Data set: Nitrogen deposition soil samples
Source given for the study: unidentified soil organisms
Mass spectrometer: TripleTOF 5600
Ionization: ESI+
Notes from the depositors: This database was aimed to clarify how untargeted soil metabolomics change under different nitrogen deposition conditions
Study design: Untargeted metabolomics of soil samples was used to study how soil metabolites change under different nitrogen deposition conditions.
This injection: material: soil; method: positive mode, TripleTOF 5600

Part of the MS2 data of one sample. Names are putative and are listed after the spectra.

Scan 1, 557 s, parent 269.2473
strong (>30%): 55.0562 67.0563 69.0704 [C5H9+] 77.0391 [C6H5+] 79.0543 [C6H7+] 81.0700 [C6H9+] 83.0856 [C6H11+] 93.0690 [C7H9+] 95.0841 [C7H11+] 97.0665 97.0997 [C7H13+] 107.0854 [C8H11+] 109.1003 [C8H13+] 111.0812 [C7H11O+] 121.1004 [C9H13+] 135.1150 149.1357 219.2089 [C16H27+ loss of CH6O2] 237.2193 [C16H29O+ loss of CH4O]
medium (5-30%): 57.0721 91.0524 177.1590
Scan 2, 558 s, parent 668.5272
strong (>30%): 231.1679 310.3054 421.3422 538.4195 [C30H56N3O5+] 651.5023 [C36H67N4O6+ loss of NH3]
medium (5-30%): 83.0856 [C6H11+] 86.0969 [C5H12N+] 97.1020 [C7H13+] 121.1008 [C9H13+] 135.1180 [C10H15+] 213.1612 [C11H21N2O2+] 275.2728 [C20H35+] 293.2856 [C20H37O+] 344.2566 393.3484 [C24H45N2O2+] 413.2758 [C20H37N4O5+] 439.3491 520.4080 615.5030 [C33H67N4O6+ loss of C3H3N] 623.5117 [C35H67N4O5+ loss of CH3NO] 651.4532 668.5239
Scan 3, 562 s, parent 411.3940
strong (>30%): 102.0917 [C5H12NO+]
medium (5-30%): 60.0472 69.0742 81.0722 93.0681 95.0851 [C7H11+] 109.1008 [C8H13+] 111.1173 [C8H15+] 121.1014 [C9H13+] 123.1157 [C9H15+] 135.1167 [C10H15+] 149.1348 161.1242 163.1510 177.1628 [C13H21+] 231.2123 233.2240 [C12H29N2O2+] 259.2372 [C14H31N2O2+] 310.3094 [C20H40NO+] 311.2936 [C20H39O2+] 365.2346 394.3826
Scan 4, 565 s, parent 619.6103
strong (>30%): 275.2727 [C20H35+] 293.2827 [C20H37O+] 310.3094 [C20H40NO+]
medium (5-30%): 69.0718 81.0711 [C6H9+] 83.0865 [C6H11+] 95.0864 [C7H11+] 97.1014 [C7H13+] 100.0763 [C5H10NO+] 109.1018 [C8H13+] 111.1165 [C8H15+] 114.0919 [C6H12NO+] 121.1014 [C9H13+] 123.1169 [C9H15+] 128.1072 [C7H14NO+] 135.1168 [C10H15+] 142.1227 [C8H16NO+] 149.1325 [C11H17+] 163.1478 [C12H19+] 177.1640 [C13H21+] 226.2175 [C14H28NO+] 619.6104 [precursor]
Scan 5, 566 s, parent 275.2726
strong (>30%): 67.0566 77.0387 [C6H5+] 79.0544 [C6H7+] 81.0705 [C6H9+] 91.0543 [C7H7+] 93.0704 [C7H9+] 95.0858 [C7H11+] 107.0838 109.0998 [C8H13+] 135.1146 149.1317 [C11H17+]
medium (5-30%): 69.0691 [C5H9+] 83.0856 [C6H11+] 97.1016 [C7H13+] 121.1012 [C9H13+] 207.2032
weak (<5%): 55.0541
Scan 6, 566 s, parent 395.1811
strong (>30%): 395.1790 [precursor]
medium (5-30%): 69.0710 [C5H9+] 269.1862 377.3187
weak (<5%): 83.0862 [C6H11+] 95.0898 107.0863 [C8H11+] 123.1206 131.0826 143.0847 145.1006 [C11H13+] 157.0993 183.1182 [C14H15+] 185.1306 199.1466 209.1315 211.1509 213.1609 251.1730 253.1989 271.2038 311.2317
Scan 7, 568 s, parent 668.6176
strong (>30%): 310.3094 [C20H40NO+]
medium (5-30%): 275.2720 [C20H35+] 293.2823 [C20H37O+] 337.2730 [C21H37O3+] 615.4947 633.5035
weak (<5%): 109.1022 163.1458 341.3108 615.5634 632.5547 650.6268 651.4724
Scan 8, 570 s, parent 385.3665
strong (>30%): 57.0718 69.0712 [C5H9+] 71.0868 [C5H11+] 81.0710 [C6H9+] 83.0864 [C6H11+] 85.1030 93.0706 [C7H9+] 95.0867 [C7H11+] 97.1010 [C7H13+] 107.0845 [C8H11+] 109.1015 [C8H13+] 121.1002 [C9H13+] 125.0949 [C8H13O+] 135.1167 [C10H15+] 149.1305 177.1626 [C13H21+] 331.3365 [C24H43+ loss of 3 H2O] 349.3468 [C24H45O+ loss of 2 H2O]
medium (5-30%): 97.0648 [C6H9O+] 139.1105 [C9H15O+] 163.1484 [C12H19+] 181.1593 [C12H21O+]

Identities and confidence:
1 (269.2473): The ion is C17H33O2+. Class: Fatty Acyls.
Possible structures for C17H34O3 [M+H-H2O]+ (probability): 7% methyl 7-hydroxyhexadecanoate, CCCCCCCCCC(O)CCCCCC(=O)OC | 7% methyl 10-hydroxyhexadecanoate, CCCCCCC(O)CCCCCCCCC(=O)OC | 6% methyl 8-hydroxyhexadecanoate, CCCCCCCCC(O)CCCCCCC(=O)OC | 5% methyl 6-hydroxyhexadecanoate, CCCCCCCCCCC(O)CCCCC(=O)OC | 3% methyl 9-hydroxyhexadecanoate, CCCCCCCC(O)CCCCCCCC(=O)OC | 72% not listed
2 (668.5272): C36H70N5O6+; most likely C36H66N4O6 as [M+NH4]+. No structure assigned.
3 (411.3940): The ion is C25H51N2O2+.
4 (619.6103): The ion is C40H79N2O2+.
5 (275.2726): The ion is C20H35+.
6 (395.1811): The ion is C22H28NaO5+. This ion alone may not settle the call.
7 (668.6176): The ion is C41H82NO5+.
8 (385.3665): C24H49O3+; most likely C24H48O3 as [M+H]+. No structure assigned. Class: Fatty Acyls.
Possible structures for C24H48O3 [M+H]+ (probability): 28% 24-hydroxytetracosanoate, O=C(O)CCCCCCCCCCCCCCCCCCCCCCCO | 3% 15-hydroxytetracosanoic acid, CCCCCCCCCC(O)CCCCCCCCCCCCCC(=O)O | 69% not listed
